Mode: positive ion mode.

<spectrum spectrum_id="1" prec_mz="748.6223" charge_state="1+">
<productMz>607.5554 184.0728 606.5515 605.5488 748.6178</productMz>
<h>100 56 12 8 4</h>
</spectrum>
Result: ether phosphatidylcholine; PC O-34:0; C42H86NO7P; [M+H]+.
Fragment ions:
184.0728 = C5H15NO4P+
605.5488 = C39H73O4+
748.6178 = precursor

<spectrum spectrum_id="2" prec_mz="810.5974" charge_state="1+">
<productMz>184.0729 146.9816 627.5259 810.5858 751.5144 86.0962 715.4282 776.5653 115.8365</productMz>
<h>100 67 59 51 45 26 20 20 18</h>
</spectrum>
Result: Composition C44H86NNaO8P+; not identified further. Likely class: Glycerophospholipids. Estimated probability 0.95.
Fragment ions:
86.0962 = C5H12N+
146.9816 = C2H5NaO4P+

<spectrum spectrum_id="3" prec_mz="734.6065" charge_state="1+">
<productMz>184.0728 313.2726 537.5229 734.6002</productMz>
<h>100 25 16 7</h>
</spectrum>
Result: Level 3: PC O-33:0 | C41H84NO7P | [M+H]+.
Fragment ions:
184.0728 = C5H15NO4P+
313.2726 = C19H37O3+
537.5229 = C35H69O3+
734.6002 = precursor

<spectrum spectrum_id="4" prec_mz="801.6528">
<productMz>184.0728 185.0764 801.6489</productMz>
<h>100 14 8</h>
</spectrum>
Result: No confident match or formula.

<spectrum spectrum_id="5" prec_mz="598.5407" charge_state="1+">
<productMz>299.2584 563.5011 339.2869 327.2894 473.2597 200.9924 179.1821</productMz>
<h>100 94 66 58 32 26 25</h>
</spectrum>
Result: [M+NH4]+ of DG 33:1, C36H68O5 (rule-based lipid annotation).
Fragment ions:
299.2584 = C18H35O3+
327.2894 = C20H39O3+
339.2869 = C21H39O3+
563.5011 = C36H67O4+

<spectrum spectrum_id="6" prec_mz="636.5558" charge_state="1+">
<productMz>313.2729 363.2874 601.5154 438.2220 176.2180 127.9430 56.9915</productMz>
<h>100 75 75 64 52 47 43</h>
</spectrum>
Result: DG 16:0_20:3, C39H70O5, [M+NH4]+; diacylglycerol by its class-specific fragments.
Fragment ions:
313.2729 = C19H37O3+
363.2874 = C23H39O3+
601.5154 = C39H69O4+

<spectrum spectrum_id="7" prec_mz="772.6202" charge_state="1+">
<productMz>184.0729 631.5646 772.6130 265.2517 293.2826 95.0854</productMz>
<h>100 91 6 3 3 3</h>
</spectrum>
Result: [M+H]+ of PC O-36:2, C44H86NO7P (rule-based lipid annotation).
Fragment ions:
184.0729 = C5H15NO4P+
631.5646 = C41H75O4+
772.6130 = precursor

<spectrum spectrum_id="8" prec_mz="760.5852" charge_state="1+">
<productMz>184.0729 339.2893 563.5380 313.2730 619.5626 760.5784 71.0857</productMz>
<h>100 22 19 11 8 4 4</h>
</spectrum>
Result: Composition C42H83NO8P+; not identified further. Estimated probability 0.98.
Fragment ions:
184.0729 = C5H15NO4P+
313.2730 = C19H37O3+
339.2893 = C21H39O3+
563.5380 = C37H71O3+
619.5626 = C40H75O4+
760.5784 = precursor

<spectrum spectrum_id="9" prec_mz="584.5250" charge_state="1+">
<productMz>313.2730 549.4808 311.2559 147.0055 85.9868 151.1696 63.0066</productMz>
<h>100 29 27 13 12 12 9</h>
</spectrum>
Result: C35H70NO5+; most likely C35H66O5 as [M+NH4]+. No structure assigned. Likely class: Glycerolipids. Estimated probability 0.97.
Fragment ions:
63.0066 = CH3O3+
311.2559 = C19H35O3+
313.2730 = C19H37O3+

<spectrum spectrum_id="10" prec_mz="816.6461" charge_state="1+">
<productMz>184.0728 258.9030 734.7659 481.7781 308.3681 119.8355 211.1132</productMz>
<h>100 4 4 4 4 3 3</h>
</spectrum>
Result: Lipid: PC 38:1 (C46H90NO8P, [M+H]+).
Fragment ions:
184.0728 = C5H15NO4P+

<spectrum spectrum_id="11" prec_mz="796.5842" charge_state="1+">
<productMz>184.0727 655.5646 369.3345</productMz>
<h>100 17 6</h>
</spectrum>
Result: Composition C45H83NO8P+; not identified further. Likely class: Glycerophospholipids. Estimated probability 1.00.
Fragment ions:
184.0727 = C5H15NO4P+
369.3345 = C23H45O3+
655.5646 = C43H75O4+

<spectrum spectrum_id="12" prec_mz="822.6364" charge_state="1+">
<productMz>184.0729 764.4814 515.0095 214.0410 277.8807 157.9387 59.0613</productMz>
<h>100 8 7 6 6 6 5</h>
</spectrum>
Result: [M+H]+ of PC O-40:5, C48H88NO7P (rule-based lipid annotation).
Fragment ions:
184.0729 = C5H15NO4P+

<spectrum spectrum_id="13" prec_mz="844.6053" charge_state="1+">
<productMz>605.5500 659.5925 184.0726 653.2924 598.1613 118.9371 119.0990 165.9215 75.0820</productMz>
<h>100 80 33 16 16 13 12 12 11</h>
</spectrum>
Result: PS 40:2, C46H86NO10P, [M+H]+; phosphatidylserine by its class-specific fragments.
Fragment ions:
605.5500 = C39H73O4+
659.5925 = C43H79O4+

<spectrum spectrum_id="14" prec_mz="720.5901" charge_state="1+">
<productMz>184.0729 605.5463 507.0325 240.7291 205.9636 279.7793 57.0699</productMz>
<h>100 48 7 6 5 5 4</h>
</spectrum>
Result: Lipid: PC O-32:0 (C40H82NO7P, [M+H]+). Sum composition; the individual chains are not resolved.
Fragment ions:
57.0699 = C4H9+
184.0729 = C5H15NO4P+
605.5463 = C39H73O4+

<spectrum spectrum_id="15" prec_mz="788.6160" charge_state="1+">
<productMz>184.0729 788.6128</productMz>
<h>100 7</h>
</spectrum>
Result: C44H87NO8P+; most likely C44H86NO8P as [M+H]+. No structure assigned. Likely class: Glycerophospholipids. Estimated probability 0.95.
Fragment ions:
184.0729 = C5H15NO4P+
788.6128 = precursor

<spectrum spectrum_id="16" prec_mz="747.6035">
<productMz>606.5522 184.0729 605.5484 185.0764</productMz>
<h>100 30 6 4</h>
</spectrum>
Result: Unassigned.

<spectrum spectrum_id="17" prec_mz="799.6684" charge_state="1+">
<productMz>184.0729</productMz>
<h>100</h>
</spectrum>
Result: Level 3: SM 41:2;O2 | C46H91N2O6P | [M+H]+.
Fragment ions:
184.0729 = C5H15NO4P+

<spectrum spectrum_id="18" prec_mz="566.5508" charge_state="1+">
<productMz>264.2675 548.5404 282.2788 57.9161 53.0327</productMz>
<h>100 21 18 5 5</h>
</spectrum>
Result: Lipid: Cer 18:1;O2/18:0 (C36H71NO3, [M+H]+).
Fragment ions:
264.2675 = C18H34N+
282.2788 = C18H36NO+
548.5404 = C36H70NO2+

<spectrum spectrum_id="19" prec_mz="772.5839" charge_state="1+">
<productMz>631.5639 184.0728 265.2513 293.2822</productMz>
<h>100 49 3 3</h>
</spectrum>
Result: Composition C43H83NO8P+; not identified further. Likely class: Glycerophospholipids. Estimated probability 1.00.
Fragment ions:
184.0728 = C5H15NO4P+
631.5639 = C41H75O4+

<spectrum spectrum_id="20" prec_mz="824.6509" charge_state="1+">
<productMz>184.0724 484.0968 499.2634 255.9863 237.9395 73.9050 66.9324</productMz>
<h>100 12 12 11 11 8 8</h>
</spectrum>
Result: [M+H]+ of PC O-40:4, C48H90NO7P (rule-based lipid annotation).
Fragment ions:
184.0724 = C5H15NO4P+

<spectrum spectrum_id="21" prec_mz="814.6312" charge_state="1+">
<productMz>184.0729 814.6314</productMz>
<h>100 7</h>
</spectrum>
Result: C46H89NO8P+; most likely C46H88NO8P as [M+H]+. No structure assigned. Estimated probability 1.00.
Fragment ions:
184.0729 = C5H15NO4P+
814.6314 = precursor

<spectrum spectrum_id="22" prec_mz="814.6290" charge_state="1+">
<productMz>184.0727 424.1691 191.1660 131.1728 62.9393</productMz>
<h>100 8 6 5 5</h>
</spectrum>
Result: PC 38:2, C46H88NO8P, [M+H]+; phosphatidylcholine by its class-specific fragments.
Fragment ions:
184.0727 = C5H15NO4P+

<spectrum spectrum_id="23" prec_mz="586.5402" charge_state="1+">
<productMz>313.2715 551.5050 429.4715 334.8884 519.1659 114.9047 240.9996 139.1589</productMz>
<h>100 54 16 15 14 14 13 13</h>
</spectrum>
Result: Lipid: DG 16:0_16:0 (C35H68O5, [M+NH4]+).
Fragment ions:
313.2715 = C19H37O3+

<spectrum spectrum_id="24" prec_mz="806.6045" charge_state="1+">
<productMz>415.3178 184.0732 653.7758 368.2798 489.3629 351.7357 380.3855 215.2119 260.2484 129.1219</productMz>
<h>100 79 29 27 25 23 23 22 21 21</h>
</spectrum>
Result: Best ion formula, uncertain: C47H85NO7P+. Likely class: Glycerophospholipids. Estimated probability 0.59.
Fragment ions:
184.0732 = C5H15NO4P+
368.2798 = C21H38NO4+
415.3178 = C27H43O3+

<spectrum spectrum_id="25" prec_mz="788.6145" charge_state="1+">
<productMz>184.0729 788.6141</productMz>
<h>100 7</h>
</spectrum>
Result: C44H87NO8P+; most likely C44H86NO8P as [M+H]+. No structure assigned. Likely class: Glycerophospholipids. Estimated probability 0.92.
Fragment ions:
184.0729 = C5H15NO4P+
788.6141 = precursor

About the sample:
Sample origin: Homo sapiens
Acquired on: Thermo Q Exactive Orbitrap
Study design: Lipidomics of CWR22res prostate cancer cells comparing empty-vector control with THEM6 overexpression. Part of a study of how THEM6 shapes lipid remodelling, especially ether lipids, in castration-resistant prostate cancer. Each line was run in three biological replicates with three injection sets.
Genotype: empty vector control
Extract: butanol-methanol 1:1
Material: prostate cancer cells
Strain: CWR22res
Sample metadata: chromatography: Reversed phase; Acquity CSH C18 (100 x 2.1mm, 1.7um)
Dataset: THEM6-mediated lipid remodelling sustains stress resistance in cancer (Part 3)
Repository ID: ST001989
